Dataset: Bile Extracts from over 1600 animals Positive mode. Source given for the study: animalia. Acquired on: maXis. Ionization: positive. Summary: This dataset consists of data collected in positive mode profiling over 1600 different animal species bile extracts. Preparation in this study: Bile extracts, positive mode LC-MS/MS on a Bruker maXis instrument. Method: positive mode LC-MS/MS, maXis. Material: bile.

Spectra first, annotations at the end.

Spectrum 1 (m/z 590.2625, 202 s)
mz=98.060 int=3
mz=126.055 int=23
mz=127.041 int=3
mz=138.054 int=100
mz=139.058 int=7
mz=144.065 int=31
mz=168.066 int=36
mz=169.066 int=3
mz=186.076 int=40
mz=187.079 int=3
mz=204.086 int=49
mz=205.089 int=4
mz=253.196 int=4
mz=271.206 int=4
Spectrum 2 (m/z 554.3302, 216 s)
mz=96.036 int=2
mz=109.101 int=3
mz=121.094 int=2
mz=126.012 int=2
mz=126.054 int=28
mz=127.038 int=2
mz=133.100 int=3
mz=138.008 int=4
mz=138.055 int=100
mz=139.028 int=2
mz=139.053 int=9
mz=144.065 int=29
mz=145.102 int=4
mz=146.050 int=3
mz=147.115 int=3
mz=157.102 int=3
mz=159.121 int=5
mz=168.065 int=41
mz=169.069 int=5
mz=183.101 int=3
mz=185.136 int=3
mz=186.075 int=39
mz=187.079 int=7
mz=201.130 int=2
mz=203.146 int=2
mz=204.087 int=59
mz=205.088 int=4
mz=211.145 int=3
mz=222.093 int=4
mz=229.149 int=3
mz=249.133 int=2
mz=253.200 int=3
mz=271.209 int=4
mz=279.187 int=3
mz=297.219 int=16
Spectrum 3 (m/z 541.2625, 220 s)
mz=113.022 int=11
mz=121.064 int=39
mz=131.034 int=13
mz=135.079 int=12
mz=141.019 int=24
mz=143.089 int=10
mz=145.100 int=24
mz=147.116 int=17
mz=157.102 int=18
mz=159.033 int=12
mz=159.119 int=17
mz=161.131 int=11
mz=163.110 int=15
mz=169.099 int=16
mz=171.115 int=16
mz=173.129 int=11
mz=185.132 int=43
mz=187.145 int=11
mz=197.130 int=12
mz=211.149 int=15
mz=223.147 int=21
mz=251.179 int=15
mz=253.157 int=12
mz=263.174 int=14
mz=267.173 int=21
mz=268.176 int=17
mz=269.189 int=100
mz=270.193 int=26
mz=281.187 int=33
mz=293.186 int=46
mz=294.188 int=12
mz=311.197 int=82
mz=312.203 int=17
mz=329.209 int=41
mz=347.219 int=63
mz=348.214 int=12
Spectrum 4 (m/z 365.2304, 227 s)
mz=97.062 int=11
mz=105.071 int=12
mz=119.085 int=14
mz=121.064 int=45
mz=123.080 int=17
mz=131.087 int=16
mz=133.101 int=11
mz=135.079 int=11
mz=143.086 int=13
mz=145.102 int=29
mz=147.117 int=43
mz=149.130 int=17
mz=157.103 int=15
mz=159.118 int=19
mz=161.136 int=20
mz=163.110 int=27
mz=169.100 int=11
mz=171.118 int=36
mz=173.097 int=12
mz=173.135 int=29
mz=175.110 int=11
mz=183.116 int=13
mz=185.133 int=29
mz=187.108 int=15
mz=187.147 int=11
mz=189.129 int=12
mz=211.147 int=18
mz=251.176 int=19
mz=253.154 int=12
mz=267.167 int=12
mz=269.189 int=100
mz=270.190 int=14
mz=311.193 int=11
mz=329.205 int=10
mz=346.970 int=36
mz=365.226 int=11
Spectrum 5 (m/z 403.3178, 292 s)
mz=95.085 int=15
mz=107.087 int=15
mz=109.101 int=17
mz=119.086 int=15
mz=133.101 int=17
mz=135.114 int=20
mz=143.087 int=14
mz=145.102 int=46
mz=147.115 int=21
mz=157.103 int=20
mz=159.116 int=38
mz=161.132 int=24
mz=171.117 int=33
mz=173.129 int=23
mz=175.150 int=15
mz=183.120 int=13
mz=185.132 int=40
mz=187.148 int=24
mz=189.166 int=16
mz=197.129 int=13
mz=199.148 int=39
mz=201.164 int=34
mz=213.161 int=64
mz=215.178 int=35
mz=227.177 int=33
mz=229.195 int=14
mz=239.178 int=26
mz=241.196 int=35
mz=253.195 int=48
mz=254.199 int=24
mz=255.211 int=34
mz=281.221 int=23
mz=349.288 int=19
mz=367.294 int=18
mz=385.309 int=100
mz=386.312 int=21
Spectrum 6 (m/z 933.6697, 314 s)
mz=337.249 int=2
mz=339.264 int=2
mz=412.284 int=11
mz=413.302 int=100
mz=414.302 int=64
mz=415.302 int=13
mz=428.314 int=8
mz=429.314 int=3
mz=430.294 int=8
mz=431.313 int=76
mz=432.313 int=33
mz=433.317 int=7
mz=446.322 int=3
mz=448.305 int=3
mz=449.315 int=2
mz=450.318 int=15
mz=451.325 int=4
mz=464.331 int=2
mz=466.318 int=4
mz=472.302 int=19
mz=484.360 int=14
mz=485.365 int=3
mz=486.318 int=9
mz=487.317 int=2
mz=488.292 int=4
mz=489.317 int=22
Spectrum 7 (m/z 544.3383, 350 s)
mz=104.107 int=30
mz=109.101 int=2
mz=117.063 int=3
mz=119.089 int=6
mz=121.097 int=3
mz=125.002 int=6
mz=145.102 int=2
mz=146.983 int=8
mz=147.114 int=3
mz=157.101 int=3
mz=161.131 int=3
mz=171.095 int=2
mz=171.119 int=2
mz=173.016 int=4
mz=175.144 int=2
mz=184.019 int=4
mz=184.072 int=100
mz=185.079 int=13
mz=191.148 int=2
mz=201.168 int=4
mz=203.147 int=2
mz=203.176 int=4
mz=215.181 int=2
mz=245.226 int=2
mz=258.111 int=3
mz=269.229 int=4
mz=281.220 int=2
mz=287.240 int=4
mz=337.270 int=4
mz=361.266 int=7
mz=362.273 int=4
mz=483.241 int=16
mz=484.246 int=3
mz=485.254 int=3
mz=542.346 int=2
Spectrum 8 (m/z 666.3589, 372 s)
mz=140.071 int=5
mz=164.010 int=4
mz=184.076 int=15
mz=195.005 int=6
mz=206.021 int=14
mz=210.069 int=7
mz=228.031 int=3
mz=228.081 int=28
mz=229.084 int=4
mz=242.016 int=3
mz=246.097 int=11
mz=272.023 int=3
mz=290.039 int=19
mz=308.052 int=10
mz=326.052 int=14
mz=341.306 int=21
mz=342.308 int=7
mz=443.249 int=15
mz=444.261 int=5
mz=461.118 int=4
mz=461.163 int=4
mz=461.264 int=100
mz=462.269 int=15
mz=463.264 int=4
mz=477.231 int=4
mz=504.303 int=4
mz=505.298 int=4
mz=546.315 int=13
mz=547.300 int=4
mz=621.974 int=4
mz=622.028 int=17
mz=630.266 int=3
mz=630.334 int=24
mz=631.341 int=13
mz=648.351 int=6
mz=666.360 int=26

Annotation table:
1 (590.2625): The ion is C27H44NO11S+. Class: Steroids and steroid derivatives.
Annotated peaks: 204.086: C8H14NO5+; 186.076: C8H12NO4+; 168.066: C8H10NO3+; 144.065: C6H10NO3+; 138.054: C7H8NO2+; 126.055: C6H8NO2+
2 (554.3302): The ion is C29H48NO9+. Estimated probability 0.97.
Annotated peaks: 297.219: C21H29O+; 204.087: C8H14NO5+; 186.075: C8H12NO4+; 168.065: C8H10NO3+; 144.065: C6H10NO3+; 139.053: C11H7+; 138.055: C7H8NO2+; 126.054: C6H8NO2+
3 (541.2625): C27H41O11+; most likely C27H40O11 as [M+H]+. No structure assigned. Class: Steroids and steroid derivatives.
Annotated peaks: 347.219: C21H31O4+ loss of C6H10O7; 329.209: C21H29O3+; 311.197: C21H27O2+; 281.187: C20H25O+; 269.189: C19H25O+; 267.173: C19H23O+; 253.157: C18H21O+; 251.179: C19H23+; 223.147: C17H19+; 211.149: C16H19+; 185.132: C14H17+; 171.115: C13H15+; 169.099: C13H13+; 161.131: C12H17+; 157.102: C12H13+; 147.116: C11H15+; 145.100: C11H13+; 141.019: C6H5O4+; 135.079: C9H11O+; 131.034: C5H7O4+; 121.064: C8H9O+; 113.022: C5H5O3+
4 (365.2304): C21H33O5+; most likely C21H32O5 as [M+H]+. No structure assigned. Estimated probability 0.95.
Annotated peaks: 269.189: C19H25O+ loss of C2H8O4; 189.129: C13H17O+ loss of C8H16O4; 187.147: C14H19+ loss of C7H14O5; 185.133: C14H17+ loss of C7H16O5; 183.116: C14H15+ loss of C7H18O5; 175.110: C12H15O+ loss of C9H18O4; 173.097: C12H13O+ loss of C9H20O4; 171.118: C13H15+ loss of C8H18O5; 169.100: C13H13+ loss of C8H20O5; 163.110: C11H15O+; 147.117: C11H15+; 145.102: C11H13+; 143.086: C11H11+; 135.079: C9H11O+; 133.101: C10H13+; 123.080: C8H11O+; 121.064: C8H9O+; 119.085: C9H11+; 105.071: C8H9+
Chance of each structure for C21H32O5 [M+H]+: 20alpha-Dihydrocortisol, CC12CCC(=O)C=C1CCC1C2C(O)CC2(C)C1CCC2(O)C(O)CO, p=46%; CC12C(=CC(=O)CC1O)CCC1C2CCC2(C)C1CCC2(O)C(O)CO, p=8%; other, p=46%
5 (403.3178): C26H43O3+; most likely C26H46O5 as [M+H-2H2O]+. No structure assigned. Class: Steroids and steroid derivatives.
Annotated peaks: 385.309: C26H41O2+ loss of H2O; 349.288: C26H37+ loss of 3 H2O; 255.211: C19H27+ loss of C7H16O3; 241.196: C18H25+ loss of C8H18O3; 229.195: C17H25+ loss of C9H18O3; 227.177: C17H23+ loss of C9H20O3; 215.178: C16H23+ loss of C10H20O3; 201.164: C15H21+; 199.148: C15H19+; 187.148: C14H19+; 185.132: C14H17+; 175.150: C13H19+; 171.117: C13H15+; 161.132: C12H17+; 159.116: C12H15+; 145.102: C11H13+; 133.101: C10H13+; 119.086: C9H11+; 109.101: C8H13+; 95.085: C7H11+
Chance of each structure for C26H46O5 [M+H-2H2O]+: CC(CCC(O)CCO)C1CCC2C3C(O)CC4CC(O)CCC4(C)C3CC(O)C12C, p=11%; CC(O)C(O)CCC(C)C1CCC2C3C(O)CC4CC(O)CCC4(C)C3CC(O)C12C, p=6%; CC(CCCC(O)CO)C1CCC2C3C(O)CC4CC(O)CCC4(C)C3CC(O)C12C (in silico), p=5%; other, p=78%
6 (933.6697): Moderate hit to Varanic acid, CC(CCC(O)C(C)C(=O)O)C1CCC2C3C(O)CC4CC(O)CCC4(C)C3CC(O)C12C; C27H46O6 as [2M+H]+. The formula is firmer than the structure. The spectrum does not separate it from CC(CCCC(CO)C(=O)O)C1CCC2C3C(O)CC4CC(O)CCC4(C)C3CC(O)C12C.
Annotated peaks: 431.313: C27H43O4+; 413.302: C27H41O3+
7 (544.3383): C28H51NO7P+; most likely C28H50NO7P as [M+H]+. No structure assigned. Class: Glycerophospholipids. Estimated probability 0.91.
Annotated peaks: 337.270: C21H37O3+; 184.072: C5H15NO4P+; 146.983: C4H4O4P+; 104.107: C5H14NO+
8 (666.3589): C29H58NNaO12P+; most likely C29H58NO12P as [M+Na]+. No structure assigned. Class: Glycerophospholipids. Estimated probability 0.94.
Annotated peaks: 666.360: C29H58NNaO12P+ precursor; 648.351: C29H56NNaO11P+ loss of H2O; 504.303: C23H48NNaO7P+ loss of C6H10O5; 444.261: C22H38NO8+; 341.306: C21H41O3+; 246.097: C10H16NO6+; 228.081: C17H10N+; 184.076: C12H10NO+; 140.071: C7H10NO2+
Chance of each structure for C29H58NO12P [M+Na]+: CCCCCCCCCCCCCCCCCC(=O)OCC(O)COP(=O)(O)OCCNCC1(O)OCC(O)C(O)C1O, p=11%; CCCCCCCCCCCCCCCCCC(=O)OCC(O)COP(=O)(O)OCCNC1OC(CO)C(O)C(O)C1O (in silico), p=5%; CCCCCCCCCCCCCCCCCC(=O)OC(CO)COP(=O)(O)OCCNCC1(O)OCC(O)C(O)C1O, p=4%; other, p=80%
